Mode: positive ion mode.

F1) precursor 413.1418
strong (>30%): 413.142 [C17H26NaO10+ precursor]
medium (5-30%): 189.052 [C9H10NaO3+] 250.081 [C11H15NaO5+•] 251.089 [C11H16NaO5+ (loss of C6H10O5)]
weak (<5%): 140.068 185.042 [C6H10NaO5+] 235.057 252.093 383.131 [C16H24NaO9+ (loss of CH2O)]
Assignment: Likely formula C17H26O10 ([M+Na]+, ion C17H26NaO10+). Observed at 46 s.
Chance of each structure for C17H26O10 [M+Na]+: COc1cc(CC(O)CO)cc(OC)c1OC1OC(CO)C(O)C(O)C1O, p=0.48; not listed, p=0.52

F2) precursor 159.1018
strong (>30%): 97.065 [C6H9O+ (loss of C2H6O2)] 113.060 [C6H9O2+ (loss of C2H6O)] 141.091 [C8H13O2+ (loss of H2O)]
medium (5-30%): 71.049 [C4H7O+ (loss of C4H8O2)] 81.070 [C6H9+ (loss of C2H6O3)] 95.049 [C6H7O+ (loss of C2H8O2)] 95.086 [C7H11+ (loss of CH2O2 + H2O)] 98.068 99.044 [C5H7O2+ (loss of C3H8O)] 123.081 141.055
weak (<5%): 55.018 55.935 67.055 114.063 123.044 125.003 128.951 142.095 146.961
Assignment: Likely formula C8H14O3 ([M+H]+, ion C8H15O3+). Observed at 40 s.
Chance of each structure for C8H14O3 [M+H]+: 7-keto-n-caprylic acid, CC(=O)CCCCCC(=O)O, p=0.10; 3-(oxan-3-yl)propanoic acid, O=C(O)CCC1CCCOC1, p=0.06; 2-(2,5-dimethyloxolan-3-yl)acetic acid, CC1CC(CC(=O)O)C(C)O1, p=0.04; not listed, p=0.80

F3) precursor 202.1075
strong (>30%): 125.060 [C7H9O2+ (loss of C2H7NO2)] 167.070 [C9H11O3+ (loss of H2O + NH3)] 185.081 [C9H13O4+ (loss of NH3)]
medium (5-30%): 55.018 [C3H3O+ (loss of C6H13NO3)] 57.034 [C3H5O+ (loss of C6H11NO3)] 86.060 97.065 [C6H9O+ (loss of C3H7NO3)] 109.065 [C7H9O+ (loss of C2H7NO3)] 111.080 [C7H11O+ (loss of C2H5NO3)] 113.096 [C7H13O+ (loss of C2H3NO3)] 121.065 [C8H9O+ (loss of CH7NO3)] 125.096 [C8H13O+ (loss of CH3NO3)] 126.063 139.075 [C8H11O2+ (loss of CH5NO2)] 149.060 [C9H9O2+ (loss of 2 H2O + NH3)] 155.107 184.133 186.084
weak (<5%): 67.055 81.070 [C6H9+ (loss of C3H7NO4)] 83.049 [C5H7O+ (loss of C4H9NO3)] 95.086 [C7H11+ (loss of C2H5NO4)] 99.044 [C5H7O2+ (loss of C4H9NO2)] 101.060 111.044 127.075 [C7H11O2+ (loss of C2H5NO2)] 141.091 165.074
Assignment: The ion is C9H16NO4+. Observed at 51 s.

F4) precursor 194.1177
strong (>30%): 194.118 [C11H16NO2+ precursor]
medium (5-30%): 58.066 [C3H8N+ (loss of C8H8O2)] 87.044 [C4H7O2+ (loss of C7H9N)] 89.060 135.044 [C8H7O2+ (loss of C3H9N)]
weak (<5%): 59.050 [C3H7O+ (loss of C8H9NO)] 93.070 [C7H9+ (loss of C4H7NO2)] 95.049 [C6H7O+ (loss of C5H9NO)] 105.070 [C8H9+ (loss of C3H7NO2)] 107.049 [C7H7O+ (loss of C4H9NO)] 107.086 [C8H11+ (loss of C3H5NO2)] 120.045 [C7H6NO+ (loss of C4H10O)] 121.065 [C8H9O+ (loss of C3H7NO)] 122.097 [C8H12N+ (loss of C3H4O2)] 125.060 [C7H9O2+ (loss of C4H7N)] 133.086 135.080 [C9H11O+ (loss of C2H5NO)] 136.047 138.066 148.112 [C10H14N+ (loss of CH2O2)] 149.060 [C9H9O2+ (loss of C2H7N)] 149.096 [C10H13O+ (loss of CH3NO)] 153.055 167.070 170.973 176.107 [C11H14NO+ (loss of H2O)] 177.055 177.091 [C11H13O2+ (loss of NH3)]
Assignment: The ion is C11H16NO2+. Observed at 42 s.

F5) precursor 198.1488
strong (>30%): 95.049 [C6H7O+ (loss of C5H13NO)] 98.060 [C5H8NO+ (loss of C6H12O)] 116.071 [C5H10NO2+ (loss of C6H10)] 149.023 198.149 [C11H20NO2+ precursor]
medium (5-30%): 71.049 [C4H7O+ (loss of C7H13NO)] 74.097 [C4H12N+ (loss of C7H8O2)] 87.044 [C4H7O2+ (loss of C7H13N)] 93.070 [C7H9+ (loss of C4H11NO2)] 97.065 [C6H9O+ (loss of C5H11NO)] 99.044 [C5H7O2+ (loss of C6H13N)] 107.086 [C8H11+ (loss of C3H9NO2)] 109.065 [C7H9O+ (loss of C4H11NO)] 111.044 [C6H7O2+ (loss of C5H13N)] 111.080 [C7H11O+ (loss of C4H9NO)] 121.065 [C8H9O+ (loss of C3H11NO)] 123.044 135.080 [C9H11O+ (loss of C2H9NO)] 137.060 139.076 [C8H11O2+ (loss of C3H9N)] 141.055 153.055 153.091 [C9H13O2+ (loss of C2H7N)] 163.039 163.076 179.119 181.050 181.086
Assignment: The ion is C11H20NO2+. Observed at 48 s.

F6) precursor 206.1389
strong (>30%): 76.076 [C3H10NO+ (loss of C6H10O3)] 188.128 [C9H18NO3+ (loss of H2O)] 206.139 [C9H20NO4+ precursor]
medium (5-30%): 58.066 [C3H8N+ (loss of C6H12O4)] 74.024 [C2H4NO2+ (loss of C7H16O2)] 85.065 [C5H9O+ (loss of C4H11NO3)] 95.049 [C6H7O+ (loss of C3H13NO3)] 102.055 [C4H8NO2+ (loss of C5H12O2)] 103.075 [C5H11O2+ (loss of C4H9NO2)] 111.081 [C7H11O+ (loss of C2H9NO3)] 113.060 [C6H9O2+ (loss of C3H11NO2)] 125.060 [C7H9O2+ (loss of C2H11NO2)] 153.091 [C9H13O2+ (loss of 2 H2O + NH3)] 170.118 [C9H16NO2+ (loss of 2 H2O)] 171.065
weak (<5%): 59.050 69.070 77.079 81.070 83.049 [C5H7O+ (loss of C4H13NO3)] 86.060 171.102 189.131
Assignment: The ion is C9H20NO4+. Observed at 35 s.

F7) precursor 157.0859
strong (>30%): 97.065 [C6H9O+ (loss of C2H4O2)]
medium (5-30%): 55.018 [C3H3O+ (loss of C5H10O2)] 87.044 [C4H7O2+ (loss of C4H6O)] 98.068 111.081 [C7H11O+ (loss of CH2O2)] 125.003 139.075 [C8H11O2+ (loss of H2O)] 157.086 [C8H13O3+ precursor]
weak (<5%): 93.070 97.008 97.029 106.992
Assignment: The ion is C8H13O3+. Observed at 45 s.

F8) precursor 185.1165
strong (>30%): 55.018 [C3H3O+ (loss of C7H14O2)] 97.065 [C6H9O+ (loss of C4H8O2)] 109.065 [C7H9O+ (loss of C3H8O2)] 113.060 [C6H9O2+ (loss of C4H8O)] 113.096 [C7H13O+ (loss of C3H4O2)] 125.096 [C8H13O+ (loss of C2H4O2)] 139.075 [C8H11O2+ (loss of C2H6O)] 141.055 [C7H9O3+ (loss of C3H8)] 185.115
medium (5-30%): 73.029 [C3H5O2+ (loss of C7H12O)] 79.054 [C6H7+ (loss of C4H10O3)] 81.070 [C6H9+ (loss of C4H8O3)] 85.065 [C5H9O+ (loss of C5H8O2)] 93.070 [C7H9+ (loss of C3H8O3)] 95.049 [C6H7O+ (loss of C4H10O2)] 95.086 [C7H11+ (loss of C3H6O3)] 98.060 107.086 [C8H11+ (loss of C2H6O3)] 111.044 [C6H7O2+ (loss of C4H10O)] 111.081 [C7H11O+ (loss of C3H6O2)] 121.065 [C8H9O+ (loss of C2H8O2)] 121.101 [C9H13+ (loss of CH2O2 + H2O)] 125.060 [C7H9O2+ (loss of C3H8O)] 126.091 127.075 [C7H11O2+ (loss of C3H6O)] 155.107 [C9H15O2+ (loss of CH2O)] 166.086 167.107 [C10H15O2+ (loss of H2O)]
Assignment: The ion is C10H17O3+. Observed at 45 s.

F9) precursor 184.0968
strong (>30%): 87.044 [C4H7O2+ (loss of C5H7NO)] 98.060 [C5H8NO+ (loss of C4H6O2)] 138.091 [C8H12NO+ (loss of CH2O2)] 166.086 [C9H12NO2+ (loss of H2O)]
medium (5-30%): 55.018 [C3H3O+ (loss of C6H11NO2)] 79.054 [C6H7+ (loss of C3H7NO3)] 81.070 [C6H9+ (loss of C3H5NO3)] 85.029 [C4H5O2+ (loss of C5H9NO)] 93.070 [C7H9+ (loss of C2H5NO3)] 95.049 [C6H7O+ (loss of C3H7NO2)] 95.086 [C7H11+ (loss of C2H3NO3)] 97.065 [C6H9O+ (loss of C3H5NO2)] 99.044 [C5H7O2+ (loss of C4H7NO)] 99.063 107.049 [C7H7O+ (loss of C2H7NO2)] 109.065 [C7H9O+ (loss of C2H5NO2)] 113.964 121.065 [C8H9O+ (loss of CH5NO2)] 123.081 125.060 [C7H9O2+ (loss of C2H5NO)] 125.107 126.091 [C7H12NO+ (loss of C2H2O2)] 139.076 [C8H11O2+ (loss of CH3NO)] 149.060 [C9H9O2+ (loss of H2O + NH3)] 165.091 167.070 [C9H11O3+ (loss of NH3)] 167.090 184.097 [C9H14NO3+ precursor]
Assignment: The ion is C9H14NO3+. Observed at 42 s.

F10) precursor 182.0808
strong (>30%): 136.076 [C8H10NO+ (loss of CH2O2)] 164.071 [C9H10NO2+ (loss of H2O)]
medium (5-30%): 95.049 [C6H7O+ (loss of C3H5NO2)] 96.044 [C5H6NO+ (loss of C4H6O2)] 99.044 [C5H7O2+ (loss of C4H5NO)] 108.044 [C6H6NO+ (loss of C3H6O2)] 113.964 137.079 165.074
weak (<5%): 69.034 86.060 93.070 95.086 97.065 109.065 121.065 123.044 [C7H7O2+ (loss of C2H5NO)] 123.080 125.060 131.974 135.081 137.095 141.959 159.969 163.076 165.091
Assignment: The ion is C9H12NO3+. Observed at 49 s.

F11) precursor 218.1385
strong (>30%): 87.044 [C4H7O2+ (loss of C6H13NO2)] 172.133 [C9H18NO2+ (loss of CH2O2)]
medium (5-30%): 55.055 [C4H7+ (loss of C6H13NO4)] 69.070 [C5H9+ (loss of C5H11NO4)] 73.029 [C3H5O2+ (loss of C7H15NO2)] 85.029 [C4H5O2+ (loss of C6H15NO2)] 93.070 [C7H9+ (loss of C3H11NO4)] 95.049 [C6H7O+ (loss of C4H13NO3)] 95.086 [C7H11+ (loss of C3H9NO4)] 97.065 [C6H9O+ (loss of C4H11NO3)] 98.096 [C6H12N+ (loss of C4H8O4)] 99.044 [C5H7O2+ (loss of C5H13NO2)] 104.071 [C4H10NO2+ (loss of C6H10O2)] 109.065 [C7H9O+ (loss of C3H11NO3)] 111.081 [C7H11O+ (loss of C3H9NO3)] 137.060 [C8H9O2+ (loss of C2H11NO2)] 139.076 [C8H11O2+ (loss of C2H9NO2)] 141.055 [C7H9O3+ (loss of C3H11NO)] 144.026 153.031 158.082 [C7H12NO3+ (loss of C3H8O)] 165.055 165.091 [C10H13O2+ (loss of 2 H2O + NH3)] 173.137 181.085 183.102 [C10H15O3+ (loss of H2O + NH3)] 194.944 218.139 [C10H20NO4+ precursor]
Assignment: The ion is C10H20NO4+. Observed at 50 s.

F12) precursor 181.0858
strong (>30%): 137.060 [C8H9O2+ (loss of C2H4O)]
medium (5-30%): 91.054 [C7H7+ (loss of C3H6O3)] 93.070 [C7H9+ (loss of C3H4O3)] 95.049 [C6H7O+ (loss of C4H6O2)] 99.044 [C5H7O2+ (loss of C5H6O)] 112.076 119.049 [C8H7O+ (loss of C2H6O2)] 121.065 [C8H9O+ (loss of C2H4O2)] 131.049 [C9H7O+ (loss of CH6O2)] 135.081 [C9H11O+ (loss of CH2O2)] 138.063 139.076 [C8H11O2+ (loss of C2H2O)] 151.076 [C9H11O2+ (loss of CH2O)] 163.076 [C10H11O2+ (loss of H2O)] 181.086 [C10H13O3+ precursor]
weak (<5%): 56.965 79.054 81.070 95.086 107.086 [C8H11+ (loss of C2H2O3)] 109.065 111.081 [C7H11O+ (loss of C3H2O2)] 120.053 123.044 136.052 136.076 152.079 164.107
Assignment: The ion is C10H13O3+. Observed at 39 s.

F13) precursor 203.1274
strong (>30%): 97.065 [C6H9O+ (loss of C4H10O3)] 99.044 [C5H7O2+ (loss of C5H12O2)] 109.065 [C7H9O+ (loss of C3H10O3)] 113.096 [C7H13O+ (loss of C3H6O3)] 127.075 [C7H11O2+ (loss of C3H8O2)] 141.091 [C8H13O2+ (loss of C2H6O2)] 155.107 [C9H15O2+ (loss of CH4O2)] 169.086 [C9H13O3+ (loss of CH6O)]
medium (5-30%): 55.018 [C3H3O+ (loss of C7H16O3)] 73.029 [C3H5O2+ (loss of C7H14O2)] 81.070 [C6H9+ (loss of C4H10O4)] 84.960 86.060 95.086 [C7H11+ (loss of C3H8O4)] 98.060 110.068 123.081 125.096 [C8H13O+ (loss of C2H6O3)] 139.076 [C8H11O2+ (loss of C2H8O2)] 141.055 [C7H9O3+ (loss of C3H10O)] 151.076 [C9H11O2+ (loss of CH8O2)] 167.070 167.107 [C10H15O2+ (loss of 2 H2O)] 184.096 185.012 185.081 185.117 [C10H17O3+ (loss of H2O)] 187.097 [C9H15O4+ (loss of CH4)]
Assignment: Likely formula C10H18O4 ([M+H]+, ion C10H19O4+). Observed at 45 s.

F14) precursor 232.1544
strong (>30%): 85.029 [C4H5O2+ (loss of C7H17NO2)] 97.065 [C6H9O+ (loss of C5H13NO3)] 99.044 [C5H7O2+ (loss of C6H15NO2)] 137.060 [C8H9O2+ (loss of C3H13NO2)] 197.081 232.154 [C11H22NO4+ precursor]
medium (5-30%): 69.070 [C5H9+ (loss of C6H13NO4)] 71.049 [C4H7O+ (loss of C7H15NO3)] 81.070 [C6H9+ (loss of C5H13NO4)] 83.049 [C5H7O+ (loss of C6H15NO3)] 86.060 87.044 [C4H7O2+ (loss of C7H15NO2)] 95.050 [C6H7O+ (loss of C5H15NO3)] 95.086 [C7H11+ (loss of C4H11NO4)] 109.065 [C7H9O+ (loss of C4H13NO3)] 113.060 [C6H9O2+ (loss of C5H13NO2)] 123.080 125.060 [C7H9O2+ (loss of C4H13NO2)] 127.076 [C7H11O2+ (loss of C4H11NO2)] 132.066 141.090 [C8H13O2+ (loss of C3H9NO2)] 151.076 [C9H11O2+ (loss of C2H11NO2)] 155.070 [C8H11O3+ (loss of C3H11NO)] 167.070 173.081 [C8H13O4+ (loss of C3H9N)] 179.070 214.144 [C11H20NO3+ (loss of H2O)] 215.091
Assignment: Likely formula C11H18O4 ([M+NH4]+, ion C11H22NO4+). Observed at 47 s.

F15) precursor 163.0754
strong (>30%): 105.034 [C7H5O+ (loss of C3H6O)] 139.982 163.076 [C10H11O2+ precursor]
medium (5-30%): 80.945 106.037 116.966 135.081 [C9H11O+ (loss of CO)]
weak (<5%): 56.965 84.960 91.054 93.070 95.049 107.086 127.075 138.986 140.982
Assignment: The ion is C10H11O2+. Observed at 42 s.
Chance of each structure for C10H10O2 [M+H]+: Allyl benzoate, C=CCOC(=O)c1ccccc1, p=0.29; Benzoylacetone, CC(=O)CC(=O)c1ccccc1, p=0.17; not listed, p=0.54

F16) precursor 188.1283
strong (>30%): 81.070 [C6H9+ (loss of C3H9NO3)] 109.101 [C8H13+ (loss of CH5NO3)] 111.081 [C7H11O+ (loss of C2H7NO2)] 126.091 142.123 170.118 [C9H16NO2+ (loss of H2O)]
medium (5-30%): 55.055 [C4H7+ (loss of C5H11NO3)] 61.040 67.055 [C5H7+ (loss of C4H11NO3)] 79.054 [C6H7+ (loss of C3H11NO3)] 83.086 [C6H11+ (loss of C3H7NO3)] 85.065 [C5H9O+ (loss of C4H9NO2)] 93.070 [C7H9+ (loss of C2H9NO3)] 95.049 [C6H7O+ (loss of C3H11NO2)] 95.086 [C7H11+ (loss of C2H7NO3)] 97.065 [C6H9O+ (loss of C3H9NO2)] 98.097 99.044 [C5H7O2+ (loss of C4H11NO)] 99.081 [C6H11O+ (loss of C3H7NO2)] 109.065 [C7H9O+ (loss of C2H9NO2)] 123.080 125.096 [C8H13O+ (loss of CH5NO2)] 129.091 [C7H13O2+ (loss of C2H5NO)] 141.055 151.075 152.107 [C9H14NO+ (loss of 2 H2O)] 153.091 [C9H13O2+ (loss of H2O + NH3)] 188.128 [C9H18NO3+ precursor]
Assignment: The ion is C9H18NO3+. Observed at 41 s.

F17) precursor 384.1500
strong (>30%): 97.029 [C5H5O2+] 157.050 [C7H9O4+]
medium (5-30%): 69.034 [C4H5O+] 73.029 [C3H5O2+] 85.029 [C4H5O2+] 115.039 [C5H7O3+] 158.053 217.071 [C9H13O6+ (loss of C5H13NO5)]
weak (<5%): 57.034 98.032 127.039 [C6H7O3+] 140.068 187.028 199.094 218.075
Assignment: Likely formula C14H22O11 ([M+NH4]+, ion C14H26NO11+). Observed at 41 s.

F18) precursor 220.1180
strong (>30%): 139.075 [C8H11O2+ (loss of CH7NO3)] 141.055 [C7H9O3+ (loss of C2H9NO2)] 167.071 [C9H11O3+ (loss of 2 H2O + NH3)] 185.081 [C9H13O4+ (loss of H2O + NH3)] 220.117 [C9H18NO5+ precursor]
medium (5-30%): 57.034 [C3H5O+ (loss of C6H13NO4)] 71.049 [C4H7O+ (loss of C5H11NO4)] 81.070 [C6H9+ (loss of C3H9NO5)] 84.960 85.065 [C5H9O+ (loss of C4H9NO4)] 87.044 [C4H7O2+ (loss of C5H11NO3)] 93.070 [C7H9+ (loss of C2H9NO5)] 95.049 [C6H7O+ (loss of C3H11NO4)] 97.065 [C6H9O+ (loss of C3H9NO4)] 109.065 [C7H9O+ (loss of C2H9NO4)] 111.081 [C7H11O+ (loss of C2H7NO4)] 121.065 [C8H9O+ (loss of CH9NO4)] 125.060 [C7H9O2+ (loss of C2H9NO3)] 127.076 [C7H11O2+ (loss of C2H7NO3)] 143.071 [C7H11O3+ (loss of C2H7NO2)] 149.061 [C9H9O2+ (loss of H9NO3)] 155.107 157.050 [C7H9O4+ (loss of C2H9NO)] 157.086 [C8H13O3+ (loss of CH5NO2)] 174.078 186.084 203.023 203.091 [C9H15O5+ (loss of NH3)]
Assignment: The ion is C9H18NO5+. Observed at 44 s.

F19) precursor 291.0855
strong (>30%): 123.044 [C7H7O2+ (loss of C8H8O4)] 139.039 [C7H7O3+ (loss of C8H8O3)]
medium (5-30%): 83.049 85.065 109.065 127.075 140.043 147.044 [C9H7O2+ (loss of C6H8O4)] 161.060 [C10H9O2+ (loss of C5H6O4)] 165.054 [C9H9O3+ (loss of C6H6O3)] 167.107 207.065 [C11H11O4+ (loss of C4H4O2)] 239.091
weak (<5%): 95.049 [C6H7O+ (loss of C9H8O5)] 99.044 119.049 [C8H7O+ (loss of C7H8O5)] 121.101 123.080 124.047 151.039 [C8H7O3+ (loss of C7H8O3)] 151.075 167.070 179.070 [C10H11O3+ (loss of C5H4O3)] 215.058 221.116 257.101 267.990 291.083 [C15H15O6+ precursor]
Assignment: [M+H]+ of C15H14O6. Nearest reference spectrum epicatechin, Oc1cc(O)c2c(c1)OC(c1ccc(O)c(O)c1)C(O)C2; the fit is partial, so an isomer is as likely. Could also be 3`,4,4`,5,7-Pentahydroxyflavan (Oc1cc(O)c2c(c1)OC(c1ccc(O)c(O)c1)CC2O). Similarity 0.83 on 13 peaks. Observed at 46 s.

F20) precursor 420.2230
strong (>30%): 99.044 [C5H7O2+] 123.081 147.081 [C10H11O+] 163.112 [C11H15O+] 165.091 [C10H13O2+] 223.133 [C13H19O3+ (loss of C6H15NO6)]
medium (5-30%): 85.029 [C4H5O2+] 93.070 [C7H9+] 95.086 [C7H11+] 107.086 [C8H11+] 109.065 [C7H9O+] 119.086 [C9H11+] 135.080 [C9H11O+] 135.117 [C10H15+] 145.102 [C11H13+] 151.112 [C10H15O+] 159.117 [C12H15+] 166.095 175.112 [C12H15O+] 187.113 [C13H15O+] 193.122 [C12H17O2+] 205.122 [C13H17O2+] 211.133 [C12H19O3+] 224.136
weak (<5%): 71.049 121.102 164.116 206.127
Assignment: Likely formula C19H30O9 ([M+NH4]+, ion C19H34NO9+). Observed at 43 s.

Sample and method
Organism: Homo sapiens
Acquired on: Q Exactive
Material: oral cavity swab
Extract: ethanol-water (9:1)
Method: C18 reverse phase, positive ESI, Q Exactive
Time: day 4
MassIVE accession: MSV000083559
